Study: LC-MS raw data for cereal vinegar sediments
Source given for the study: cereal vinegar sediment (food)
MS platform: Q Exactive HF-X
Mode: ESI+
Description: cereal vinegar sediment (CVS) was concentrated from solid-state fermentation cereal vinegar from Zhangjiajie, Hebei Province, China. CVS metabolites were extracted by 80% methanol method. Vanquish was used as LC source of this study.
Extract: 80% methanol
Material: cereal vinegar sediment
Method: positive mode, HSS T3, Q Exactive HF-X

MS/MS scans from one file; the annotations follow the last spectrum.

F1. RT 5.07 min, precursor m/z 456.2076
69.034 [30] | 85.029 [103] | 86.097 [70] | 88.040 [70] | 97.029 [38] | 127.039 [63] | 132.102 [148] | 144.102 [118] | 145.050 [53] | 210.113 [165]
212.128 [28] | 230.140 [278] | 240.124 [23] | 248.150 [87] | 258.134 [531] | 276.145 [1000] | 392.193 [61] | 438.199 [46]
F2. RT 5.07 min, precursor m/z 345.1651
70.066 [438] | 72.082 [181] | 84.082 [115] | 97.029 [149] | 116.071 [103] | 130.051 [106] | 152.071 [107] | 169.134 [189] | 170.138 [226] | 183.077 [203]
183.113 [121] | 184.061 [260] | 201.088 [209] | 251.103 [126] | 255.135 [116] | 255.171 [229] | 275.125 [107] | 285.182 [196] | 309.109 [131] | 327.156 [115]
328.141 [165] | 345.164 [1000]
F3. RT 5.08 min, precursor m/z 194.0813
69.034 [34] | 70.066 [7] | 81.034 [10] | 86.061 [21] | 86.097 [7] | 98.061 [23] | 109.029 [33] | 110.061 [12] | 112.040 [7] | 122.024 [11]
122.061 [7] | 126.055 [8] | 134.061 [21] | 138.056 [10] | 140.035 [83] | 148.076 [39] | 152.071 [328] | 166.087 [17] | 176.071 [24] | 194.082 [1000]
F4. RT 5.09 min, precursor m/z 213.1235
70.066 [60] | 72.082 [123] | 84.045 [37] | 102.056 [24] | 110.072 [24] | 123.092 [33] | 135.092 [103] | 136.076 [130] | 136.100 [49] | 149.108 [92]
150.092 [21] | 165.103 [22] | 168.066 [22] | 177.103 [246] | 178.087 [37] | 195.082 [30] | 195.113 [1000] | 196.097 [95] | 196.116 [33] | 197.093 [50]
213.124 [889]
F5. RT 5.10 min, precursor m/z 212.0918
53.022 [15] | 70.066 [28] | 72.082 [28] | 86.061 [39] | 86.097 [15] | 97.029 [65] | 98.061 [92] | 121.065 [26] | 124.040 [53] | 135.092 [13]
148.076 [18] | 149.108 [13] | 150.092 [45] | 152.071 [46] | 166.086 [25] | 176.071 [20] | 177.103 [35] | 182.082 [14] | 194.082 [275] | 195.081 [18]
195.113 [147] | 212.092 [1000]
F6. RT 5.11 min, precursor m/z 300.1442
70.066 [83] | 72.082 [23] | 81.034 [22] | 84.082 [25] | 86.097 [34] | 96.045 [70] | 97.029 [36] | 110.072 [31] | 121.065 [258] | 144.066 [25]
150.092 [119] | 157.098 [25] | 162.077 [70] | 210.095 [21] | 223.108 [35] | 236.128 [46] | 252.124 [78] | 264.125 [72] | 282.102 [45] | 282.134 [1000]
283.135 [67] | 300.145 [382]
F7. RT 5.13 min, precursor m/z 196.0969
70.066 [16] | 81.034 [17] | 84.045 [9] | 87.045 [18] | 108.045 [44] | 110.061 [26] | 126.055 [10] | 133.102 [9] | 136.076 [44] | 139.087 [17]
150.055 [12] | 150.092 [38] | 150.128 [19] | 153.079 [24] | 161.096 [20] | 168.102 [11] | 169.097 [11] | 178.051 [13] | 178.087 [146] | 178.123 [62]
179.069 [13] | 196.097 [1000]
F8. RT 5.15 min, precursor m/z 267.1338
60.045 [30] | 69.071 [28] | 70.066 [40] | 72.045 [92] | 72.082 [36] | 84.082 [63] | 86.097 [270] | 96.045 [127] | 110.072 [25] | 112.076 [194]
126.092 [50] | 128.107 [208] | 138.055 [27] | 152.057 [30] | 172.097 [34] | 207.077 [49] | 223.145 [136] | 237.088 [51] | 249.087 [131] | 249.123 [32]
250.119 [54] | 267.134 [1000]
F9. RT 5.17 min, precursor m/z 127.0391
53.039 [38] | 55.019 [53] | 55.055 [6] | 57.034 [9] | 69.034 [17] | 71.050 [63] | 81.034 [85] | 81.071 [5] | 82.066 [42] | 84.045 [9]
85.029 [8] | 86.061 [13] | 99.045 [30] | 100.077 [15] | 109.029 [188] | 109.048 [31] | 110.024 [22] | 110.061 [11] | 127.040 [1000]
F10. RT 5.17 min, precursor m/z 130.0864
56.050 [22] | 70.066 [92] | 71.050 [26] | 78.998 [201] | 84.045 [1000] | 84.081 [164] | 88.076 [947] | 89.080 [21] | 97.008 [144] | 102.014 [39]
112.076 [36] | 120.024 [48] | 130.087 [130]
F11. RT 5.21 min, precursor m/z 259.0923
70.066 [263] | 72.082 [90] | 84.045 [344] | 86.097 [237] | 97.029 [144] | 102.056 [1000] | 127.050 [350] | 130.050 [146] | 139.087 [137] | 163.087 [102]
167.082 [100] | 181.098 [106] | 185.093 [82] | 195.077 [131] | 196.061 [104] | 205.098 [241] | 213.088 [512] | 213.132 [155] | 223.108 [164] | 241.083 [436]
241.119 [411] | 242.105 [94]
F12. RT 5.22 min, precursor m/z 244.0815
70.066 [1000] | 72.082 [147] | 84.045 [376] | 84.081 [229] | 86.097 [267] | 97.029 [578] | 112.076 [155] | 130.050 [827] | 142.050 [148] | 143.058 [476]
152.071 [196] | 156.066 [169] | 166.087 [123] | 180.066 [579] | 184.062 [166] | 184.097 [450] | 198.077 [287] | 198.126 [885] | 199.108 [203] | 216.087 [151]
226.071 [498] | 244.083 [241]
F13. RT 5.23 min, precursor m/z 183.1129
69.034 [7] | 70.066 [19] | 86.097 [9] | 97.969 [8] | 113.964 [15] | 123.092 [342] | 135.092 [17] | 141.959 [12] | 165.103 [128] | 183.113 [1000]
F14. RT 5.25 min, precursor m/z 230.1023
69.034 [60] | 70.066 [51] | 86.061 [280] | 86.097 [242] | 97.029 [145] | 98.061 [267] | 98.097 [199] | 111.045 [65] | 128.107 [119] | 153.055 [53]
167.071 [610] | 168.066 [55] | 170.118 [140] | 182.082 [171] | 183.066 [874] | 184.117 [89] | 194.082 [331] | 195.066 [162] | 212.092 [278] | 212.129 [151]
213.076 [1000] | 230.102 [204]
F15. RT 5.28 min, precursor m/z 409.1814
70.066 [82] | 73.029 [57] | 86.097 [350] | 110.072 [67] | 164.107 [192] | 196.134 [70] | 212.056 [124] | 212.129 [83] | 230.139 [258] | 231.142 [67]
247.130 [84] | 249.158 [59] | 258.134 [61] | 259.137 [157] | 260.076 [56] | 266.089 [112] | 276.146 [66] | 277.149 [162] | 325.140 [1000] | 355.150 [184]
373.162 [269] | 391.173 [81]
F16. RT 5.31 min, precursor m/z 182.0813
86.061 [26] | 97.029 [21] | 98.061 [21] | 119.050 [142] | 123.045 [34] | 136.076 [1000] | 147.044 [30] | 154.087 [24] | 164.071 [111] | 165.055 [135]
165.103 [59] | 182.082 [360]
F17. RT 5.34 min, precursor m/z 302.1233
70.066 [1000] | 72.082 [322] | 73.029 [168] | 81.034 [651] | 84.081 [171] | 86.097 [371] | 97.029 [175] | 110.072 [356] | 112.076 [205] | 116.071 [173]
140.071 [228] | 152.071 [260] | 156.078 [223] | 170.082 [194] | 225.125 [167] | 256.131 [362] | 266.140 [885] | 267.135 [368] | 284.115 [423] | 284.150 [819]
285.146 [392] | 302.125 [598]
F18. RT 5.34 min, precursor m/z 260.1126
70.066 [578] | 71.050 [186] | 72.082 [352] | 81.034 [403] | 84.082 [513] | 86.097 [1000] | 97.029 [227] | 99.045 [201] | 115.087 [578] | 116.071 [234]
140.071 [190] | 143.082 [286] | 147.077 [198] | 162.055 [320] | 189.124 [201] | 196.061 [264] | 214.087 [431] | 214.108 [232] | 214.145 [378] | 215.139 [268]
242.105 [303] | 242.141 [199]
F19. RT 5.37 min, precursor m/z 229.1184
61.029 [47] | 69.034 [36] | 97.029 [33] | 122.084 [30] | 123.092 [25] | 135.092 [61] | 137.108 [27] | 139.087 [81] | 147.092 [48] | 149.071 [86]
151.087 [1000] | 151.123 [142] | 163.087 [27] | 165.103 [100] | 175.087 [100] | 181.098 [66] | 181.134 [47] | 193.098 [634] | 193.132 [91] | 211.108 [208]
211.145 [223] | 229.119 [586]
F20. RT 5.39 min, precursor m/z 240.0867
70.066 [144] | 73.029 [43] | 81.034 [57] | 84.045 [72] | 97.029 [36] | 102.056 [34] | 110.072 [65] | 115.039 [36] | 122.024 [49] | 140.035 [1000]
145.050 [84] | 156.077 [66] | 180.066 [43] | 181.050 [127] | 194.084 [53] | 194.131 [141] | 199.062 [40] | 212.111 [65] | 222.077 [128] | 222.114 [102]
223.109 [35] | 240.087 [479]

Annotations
F1 (456.2076): The ion is C18H34NO12+.
Fragment ions: 85.029: C4H5O2+; 86.097: C5H12N+; 88.040: C3H6NO2+; 127.039: C6H7O3+; 132.102: C6H14NO2+; 144.102: C7H14NO2+; 145.050: C6H9O4+; 210.113: C11H16NO3+; 230.140: C11H20NO4+; 248.150: C11H22NO5+; 258.134: C12H20NO5+ (C6H14O7 lost); 276.145: C12H22NO6+ (C6H12O6 lost); 392.193: C17H30NO9+ (CH2O2 + H2O lost); 438.199: C18H32NO11+ (H2O lost)
F2 (345.1651): Ion formula probably C15H25N2O7+. This ion alone may not settle the call.
Fragment ions: 70.066: C4H8N+; 72.082: C4H10N+; 84.082: C5H10N+; 97.029: C5H5O2+; 116.071: C5H10NO2+; 130.051: C5H8NO3+; 152.071: C8H10NO2+ (C7H15NO5 lost); 169.134: C9H17N2O+ (C6H8O6 lost); 183.077: C8H11N2O3+ (C7H14O4 lost); 183.113: C9H15N2O2+ (C6H10O5 lost); 184.061: C8H10NO4+ (C7H15NO3 lost); 201.088: C8H13N2O4+ (C7H12O3 lost); 251.103: C12H15N2O4+ (C3H10O3 lost); 255.135: C12H19N2O4+ (C3H6O3 lost); 255.171: C13H23N2O3+ (C2H2O4 lost); 275.125: C11H19N2O6+ (C4H6O lost); 327.156: C15H23N2O6+ (H2O lost); 328.141: C15H22NO7+ (NH3 lost); 345.164: C15H25N2O7+ (precursor)
F3 (194.0813): The ion is C10H12NO3+.
Fragment ions: 69.034: C4H5O+ (C6H7NO2 lost); 86.061: C4H8NO+ (C6H4O2 lost); 98.061: C5H8NO+ (C5H4O2 lost); 109.029: C6H5O2+ (C4H7NO lost); 134.061: C8H8NO+ (C2H4O2 lost); 140.035: C6H6NO3+ (C4H6 lost); 148.076: C9H10NO+ (CH2O2 lost); 152.071: C8H10NO2+ (C2H2O lost); 166.087: C9H12NO2+ (CO lost); 176.071: C10H10NO2+ (H2O lost); 194.082: C10H12NO3+ (precursor)
F4 (213.1235): The ion is C10H17N2O3+.
Fragment ions: 70.066: C4H8N+ (C6H9NO3 lost); 72.082: C4H10N+ (C6H7NO3 lost); 135.092: C8H11N2+ (C2H6O3 lost); 136.076: C8H10NO+ (C2H7NO2 lost); 149.108: C9H13N2+ (CH2O2 + H2O lost); 177.103: C10H13N2O+ (2 H2O lost); 195.113: C10H15N2O2+ (H2O lost); 196.097: C10H14NO3+ (NH3 lost); 197.093: C9H13N2O3+ (CH4 lost); 213.124: C10H17N2O3+ (precursor)
F5 (212.0918): The ion is C10H14NO4+. Confidence 1.00.
Fragment ions: 70.066: C4H8N+ (C6H6O4 lost); 72.082: C4H10N+ (C6H4O4 lost); 86.061: C4H8NO+ (C6H6O3 lost); 97.029: C5H5O2+ (C5H9NO2 lost); 98.061: C5H8NO+ (C5H6O3 lost); 121.065: C8H9O+ (C2H5NO3 lost); 124.040: C6H6NO2+ (C4H8O2 lost); 148.076: C9H10NO+ (CH2O2 + H2O lost); 150.092: C9H12NO+ (CH2O3 lost); 152.071: C8H10NO2+ (C2H4O2 lost); 166.086: C9H12NO2+ (CH2O2 lost); 176.071: C10H10NO2+ (2 H2O lost); 182.082: C9H12NO3+ (CH2O lost); 194.082: C10H12NO3+ (H2O lost); 212.092: C10H14NO4+ (precursor)
F6 (300.1442): Ion formula probably C14H22NO6+. Confidence 0.74.
Fragment ions: 70.066: C4H8N+; 96.045: C5H6NO+; 121.065: C8H9O+ (C6H13NO5 lost); 150.092: C9H12NO+ (C5H10O5 lost); 162.077: C6H12NO4+ (C8H10O2 lost); 236.128: C13H18NO3+ (CH2O2 + H2O lost); 252.124: C13H18NO4+ (CH4O2 lost); 264.125: C14H18NO4+ (2 H2O lost); 282.134: C14H20NO5+ (H2O lost); 300.145: C14H22NO6+ (precursor)
F7 (196.0969): The ion is C10H14NO3+.
Fragment ions: 70.066: C4H8N+ (C6H6O3 lost); 81.034: C5H5O+ (C5H9NO2 lost); 84.045: C4H6NO+ (C6H8O2 lost); 87.045: C4H7O2+ (C6H7NO lost); 108.045: C6H6NO+ (C4H8O2 lost); 110.061: C6H8NO+ (C4H6O2 lost); 126.055: C6H8NO2+ (C4H6O lost); 136.076: C8H10NO+ (C2H4O2 lost); 150.055: C8H8NO2+ (C2H6O lost); 150.092: C9H12NO+ (CH2O2 lost); 153.079: C8H11NO2+•; 168.102: C9H14NO2+ (CO lost); 178.087: C10H12NO2+ (H2O lost); 196.097: C10H14NO3+ (precursor)
F8 (267.1338): Ion formula probably C13H19N2O4+.
Fragment ions: 60.045: C2H6NO+; 69.071: C5H9+ (C8H10N2O4 lost); 70.066: C4H8N+ (C9H11NO4 lost); 72.045: C3H6NO+ (C10H13NO3 lost); 72.082: C4H10N+ (C9H9NO4 lost); 84.082: C5H10N+ (C8H9NO4 lost); 86.097: C5H12N+ (C8H7NO4 lost); 96.045: C5H6NO+ (C8H13NO3 lost); 112.076: C6H10NO+ (C7H9NO3 lost); 126.092: C7H12NO+ (C6H7NO3 lost); 128.107: C7H14NO+ (C6H5NO3 lost); 138.055: C7H8NO2+ (C6H11NO2 lost); 172.097: C8H14NO3+ (C5H5NO lost); 207.077: C10H11N2O3+ (C3H8O lost); 223.145: C12H19N2O2+ (CO2 lost); 237.088: C11H13N2O4+ (C2H6 lost); 267.134: C13H19N2O4+ (precursor)
F9 (127.0391): The ion is C6H7O3+. Confidence 1.00.
Fragment ions: 53.039: C4H5+ (C2H2O3 lost); 55.019: C3H3O+ (C3H4O2 lost); 57.034: C3H5O+ (C3H2O2 lost); 69.034: C4H5O+ (C2H2O2 lost); 71.050: C4H7O+ (C2O2 lost); 81.034: C5H5O+ (CH2O2 lost); 85.029: C4H5O2+ (C2H2O lost); 99.045: C5H7O2+ (CO lost); 109.029: C6H5O2+ (H2O lost); 127.040: C6H7O3+ (precursor)
F10 (130.0864): The ion is C6H12NO2+.
Fragment ions: 70.066: C4H8N+ (C2H4O2 lost); 84.045: C4H6NO+ (C2H6O lost); 84.081: C5H10N+ (CH2O2 lost); 88.076: C4H10NO+ (C2H2O lost); 130.087: C6H12NO2+ (precursor)
F11 (259.0923): The ion is C10H15N2O6+. Likely class: Carboxylic acids and derivatives. Confidence 0.97.
Fragment ions: 70.066: C4H8N+ (C6H7NO6 lost); 72.082: C4H10N+ (C6H5NO6 lost); 84.045: C4H6NO+ (C6H9NO5 lost); 86.097: C5H12N+ (C5H3NO6 lost); 97.029: C5H5O2+ (C5H10N2O4 lost); 102.056: C4H8NO2+ (C6H7NO4 lost); 127.050: C5H7N2O2+ (C5H8O4 lost); 130.050: C5H8NO3+ (C5H7NO3 lost); 139.087: C7H11N2O+ (C3H4O5 lost); 163.087: C9H11N2O+ (CH4O5 lost); 167.082: C8H11N2O2+ (C2H4O4 lost); 181.098: C9H13N2O2+ (CH2O4 lost); 185.093: C8H13N2O3+ (C2H2O3 lost); 195.077: C9H11N2O3+ (CH2O2 + H2O lost); 196.061: C9H10NO4+ (CH5NO2 lost); 213.088: C9H13N2O4+ (CH2O2 lost); 241.083: C10H13N2O5+ (H2O lost)
F12 (244.0815): Likely formula C10H13NO6 ([M+H]+, ion C10H14NO6+). Confidence 0.95.
Fragment ions: 70.066: C4H8N+ (C6H6O6 lost); 72.082: C4H10N+ (C6H4O6 lost); 84.045: C4H6NO+ (C6H8O5 lost); 84.081: C5H10N+ (C5H4O6 lost); 97.029: C5H5O2+ (C5H9NO4 lost); 112.076: C6H10NO+ (C4H4O5 lost); 130.050: C5H8NO3+ (C5H6O3 lost); 142.050: C6H8NO3+ (C4H6O3 lost); 152.071: C8H10NO2+ (C2H4O4 lost); 156.066: C7H10NO3+ (C3H4O3 lost); 166.087: C9H12NO2+ (CH2O4 lost); 180.066: C9H10NO3+ (CH2O2 + H2O lost); 184.062: C8H10NO4+ (C2H4O2 lost); 198.077: C9H12NO4+ (CH2O2 lost); 216.087: C9H14NO5+ (CO lost); 244.083: C10H14NO6+ (precursor)
F13 (183.1129): The ion is C9H15N2O2+. Confidence 0.99.
Fragment ions: 70.066: C4H8N+ (C5H7NO2 lost); 123.092: C7H11N2+ (C2H4O2 lost); 135.092: C8H11N2+ (CH4O2 lost); 165.103: C9H13N2O+ (H2O lost); 183.113: C9H15N2O2+ (precursor)
F14 (230.1023): The ion is C10H16NO5+. Confidence 1.00.
Fragment ions: 69.034: C4H5O+ (C6H11NO4 lost); 70.066: C4H8N+ (C6H8O5 lost); 86.061: C4H8NO+ (C6H8O4 lost); 86.097: C5H12N+ (C5H4O5 lost); 97.029: C5H5O2+ (C5H11NO3 lost); 98.061: C5H8NO+ (C5H8O4 lost); 98.097: C6H12N+ (C4H4O5 lost); 111.045: C6H7O2+ (C4H9NO3 lost); 128.107: C7H14NO+ (C3H2O4 lost); 153.055: C8H9O3+ (C2H7NO2 lost); 167.071: C9H11O3+ (CH5NO2 lost); 168.066: C8H10NO3+ (C2H6O2 lost); 182.082: C9H12NO3+ (CH4O2 lost); 183.066: C9H11O4+ (CH5NO lost); 194.082: C10H12NO3+ (2 H2O lost); 195.066: C10H11O4+ (H2O + NH3 lost); 212.092: C10H14NO4+ (H2O lost); 213.076: C10H13O5+ (NH3 lost); 230.102: C10H16NO5+ (precursor)
F15 (409.1814): Likely formula C16H28N2O10 ([M+H]+, ion C16H29N2O10+). Confidence 0.96.
Fragment ions: 70.066: C4H8N+; 73.029: C3H5O2+; 86.097: C5H12N+; 164.107: C10H14NO+; 196.134: C11H18NO2+; 212.056: C9H10NO5+ (C7H19NO5 lost); 212.129: C11H18NO3+ (C5H11NO7 lost); 230.139: C11H20NO4+ (C5H9NO6 lost); 247.130: C10H19N2O5+ (C6H10O5 lost); 258.134: C12H20NO5+ (C4H9NO5 lost); 266.089: C9H16NO8+ (C7H13NO2 lost); 276.146: C12H22NO6+ (C4H7NO4 lost); 325.140: C15H21N2O6+ (CH8O4 lost); 355.150: C16H23N2O7+ (3 H2O lost); 373.162: C16H25N2O8+ (2 H2O lost); 391.173: C16H27N2O9+ (H2O lost)
F16 (182.0813): The ion is C9H12NO3+. Likely class: Carboxylic acids and derivatives. Confidence 1.00.
Fragment ions: 119.050: C8H7O+ (CH5NO2 lost); 136.076: C8H10NO+ (CH2O2 lost); 164.071: C9H10NO2+ (H2O lost); 165.055: C9H9O3+ (NH3 lost); 182.082: C9H12NO3+ (precursor)
F17 (302.1233): The ion is C13H20NO7+. This ion alone may not settle the call.
Fragment ions: 70.066: C4H8N+; 72.082: C4H10N+; 73.029: C3H5O2+; 81.034: C5H5O+; 84.081: C5H10N+; 86.097: C5H12N+; 97.029: C5H5O2+; 112.076: C6H10NO+ (C7H10O6 lost); 116.071: C5H10NO2+ (C8H10O5 lost); 140.071: C7H10NO2+ (C6H10O5 lost); 152.071: C8H10NO2+ (C5H10O5 lost); 170.082: C8H12NO3+ (C5H8O4 lost); 284.115: C13H18NO6+ (H2O lost); 302.125: C13H20NO7+ (precursor)
F18 (260.1126): The ion is C11H18NO6+. Confidence 0.95.
Fragment ions: 70.066: C4H8N+ (C7H10O6 lost); 71.050: C4H7O+ (C7H11NO5 lost); 72.082: C4H10N+ (C7H8O6 lost); 81.034: C5H5O+ (C6H13NO5 lost); 84.082: C5H10N+ (C6H8O6 lost); 86.097: C5H12N+ (C6H6O6 lost); 97.029: C5H5O2+ (C6H13NO4 lost); 99.045: C5H7O2+ (C6H11NO4 lost); 116.071: C5H10NO2+ (C6H8O4 lost); 140.071: C7H10NO2+ (C4H8O4 lost); 162.055: C9H8NO2+ (C2H10O4 lost); 196.061: C9H10NO4+ (C2H8O2 lost); 214.108: C10H16NO4+ (CH2O2 lost)
F19 (229.1184): The ion is C10H17N2O4+.
Fragment ions: 61.029: C2H5O2+ (C8H12N2O2 lost); 135.092: C8H11N2+ (C2H6O4 lost); 139.087: C7H11N2O+ (C3H6O3 lost); 147.092: C9H11N2+ (CH6O4 lost); 149.071: C8H9N2O+ (C2H8O3 lost); 151.087: C8H11N2O+ (C2H6O3 lost); 151.123: C9H15N2+ (CH2O4 lost); 165.103: C9H13N2O+ (CH2O2 + H2O lost); 175.087: C10H11N2O+ (3 H2O lost); 181.098: C9H13N2O2+ (CH4O2 lost); 193.098: C10H13N2O2+ (2 H2O lost); 211.108: C10H15N2O3+ (H2O lost); 229.119: C10H17N2O4+ (precursor)
F20 (240.0867): The ion is C11H14NO5+. Confidence 0.99.
Fragment ions: 70.066: C4H8N+ (C7H6O5 lost); 73.029: C3H5O2+ (C8H9NO3 lost); 81.034: C5H5O+ (C6H9NO4 lost); 84.045: C4H6NO+ (C7H8O4 lost); 122.024: C6H4NO2+ (C5H10O3 lost); 140.035: C6H6NO3+ (C5H8O2 lost); 145.050: C6H9O4+ (C5H5NO lost); 180.066: C9H10NO3+ (C2H4O2 lost); 181.050: C9H9O4+ (C2H5NO lost); 199.062: C9H11O5+ (C2H3N lost); 222.077: C11H12NO4+ (H2O lost); 240.087: C11H14NO5+ (precursor)
